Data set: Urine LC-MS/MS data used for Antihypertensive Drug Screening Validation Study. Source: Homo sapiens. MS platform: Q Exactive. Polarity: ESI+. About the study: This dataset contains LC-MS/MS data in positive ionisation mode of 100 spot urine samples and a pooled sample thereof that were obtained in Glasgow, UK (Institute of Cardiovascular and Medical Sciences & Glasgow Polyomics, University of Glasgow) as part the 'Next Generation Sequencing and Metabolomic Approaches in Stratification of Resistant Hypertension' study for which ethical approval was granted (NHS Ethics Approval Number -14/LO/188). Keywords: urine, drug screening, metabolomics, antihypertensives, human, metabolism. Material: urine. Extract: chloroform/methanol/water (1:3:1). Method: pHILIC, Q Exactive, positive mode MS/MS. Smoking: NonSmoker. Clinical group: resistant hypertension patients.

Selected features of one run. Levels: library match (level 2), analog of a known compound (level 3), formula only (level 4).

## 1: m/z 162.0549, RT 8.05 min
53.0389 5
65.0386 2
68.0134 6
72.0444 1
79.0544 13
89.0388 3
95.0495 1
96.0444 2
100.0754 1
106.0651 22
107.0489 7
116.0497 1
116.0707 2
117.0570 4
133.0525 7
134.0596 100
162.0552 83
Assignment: Tentative: 6-Amino-2H-chromen-2-one (C9H7NO2, [M+H]+), Nc1ccc2oc(=O)ccc2c1, or a close isomer. Could also be Jineol (Oc1cnc2c(O)cccc2c1).
Annotated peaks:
  162.0552 C9H8NO2+ (precursor)
  134.0596 C8H8NO+ loss of CO
  116.0497 C8H6N+ loss of CH2O2
  106.0651 C7H8N+ loss of C2O2
  95.0495 C6H7O+ loss of C3HNO
  89.0388 C7H5+ loss of C2H3NO2
  79.0544 C6H7+ loss of C3HNO2
  68.0134 C3H2NO+ loss of C6H6O

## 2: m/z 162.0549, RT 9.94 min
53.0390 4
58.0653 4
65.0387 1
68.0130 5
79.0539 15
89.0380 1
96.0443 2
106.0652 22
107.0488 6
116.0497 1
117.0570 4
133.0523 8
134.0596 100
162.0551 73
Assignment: [M+H]+ of C9H7NO2. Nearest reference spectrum 6-Amino-2H-chromen-2-one, Nc1ccc2oc(=O)ccc2c1; the fit is partial, so an isomer is as likely. The spectrum does not separate it from Jineol (Oc1cnc2c(O)cccc2c1).
Annotated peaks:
  162.0551 C9H8NO2+ (precursor)
  134.0596 C8H8NO+ loss of CO
  116.0497 C8H6N+ loss of CH2O2
  106.0652 C7H8N+ loss of C2O2
  89.0380 C7H5+ loss of C2H3NO2
  79.0539 C6H7+ loss of C3HNO2
  68.0130 C3H2NO+ loss of C6H6O

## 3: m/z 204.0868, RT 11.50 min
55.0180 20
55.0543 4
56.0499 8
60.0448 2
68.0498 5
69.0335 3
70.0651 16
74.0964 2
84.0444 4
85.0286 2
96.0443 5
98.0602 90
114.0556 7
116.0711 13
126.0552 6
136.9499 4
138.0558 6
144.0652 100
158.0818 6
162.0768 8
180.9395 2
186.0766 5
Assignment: Tentative: N2-Acetyl-L-aminoadipate (C8H13NO5, [M+H]+), CC(=O)NC(CCCC(=O)O)C(=O)O, or a close isomer. Belongs to Organic acids and derivatives > Carboxylic acids and derivatives.
Annotated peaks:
  186.0766 C8H12NO4+ loss of H2O
  162.0768 C6H12NO4+ loss of C2H2O
  158.0818 C7H12NO3+ loss of CH2O2
  144.0652 C6H10NO3+ loss of C2H4O2
  116.0711 C5H10NO2+ loss of C3H4O3
  98.0602 C5H8NO+

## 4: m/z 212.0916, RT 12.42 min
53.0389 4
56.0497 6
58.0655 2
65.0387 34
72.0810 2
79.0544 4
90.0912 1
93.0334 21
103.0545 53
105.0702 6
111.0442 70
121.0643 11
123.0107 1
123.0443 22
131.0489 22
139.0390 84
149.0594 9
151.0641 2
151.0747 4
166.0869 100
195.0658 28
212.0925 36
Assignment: Level 2: methyldopa | C10H13NO4 | [M+H]+ | CC(N)(Cc1ccc(O)c(O)c1)C(=O)O. Belongs to Phenylpropanoids and polyketides / Phenylpropanoic acids.
Annotated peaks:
  212.0925 C10H14NO4+ (precursor)
  195.0658 C10H11O4+ loss of NH3
  166.0869 C9H12NO2+ loss of CH2O2
  151.0747 C9H11O2+ loss of CH3NO2
  149.0594 C9H9O2+ loss of CH5NO2
  139.0390 C7H7O3+ loss of C3H7NO
  131.0489 C9H7O+ loss of CH7NO3
  123.0443 C7H7O2+ from *Cc1ccc(O)c(O)c1
  121.0643 C8H9O+ loss of C2H5NO3
  111.0442 C6H7O2+ from *c1ccc(O)c(O)c1
  105.0702 C8H9+
  103.0545 C8H7+
  93.0334 C6H5O+
  79.0544 C6H7+
  65.0387 C5H5+
  58.0655 C3H8N+
  56.0497 C3H6N+

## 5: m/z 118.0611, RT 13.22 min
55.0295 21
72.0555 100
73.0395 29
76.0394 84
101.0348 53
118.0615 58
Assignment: [M+H]+, C3H7N3O2, C(NC(=N)N)C(=O)O, Glycocyamine [level 2]. Belongs to Carboxylic acids and derivatives.
Annotated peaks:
  118.0615 C3H8N3O2+ (precursor)
  101.0348 C3H5N2O2+ loss of NH3
  76.0394 C2H6NO2+ loss of CH2N2
  73.0395 C2H5N2O+ loss of CH3NO
  55.0295 C2H3N2+ loss of CH5NO2
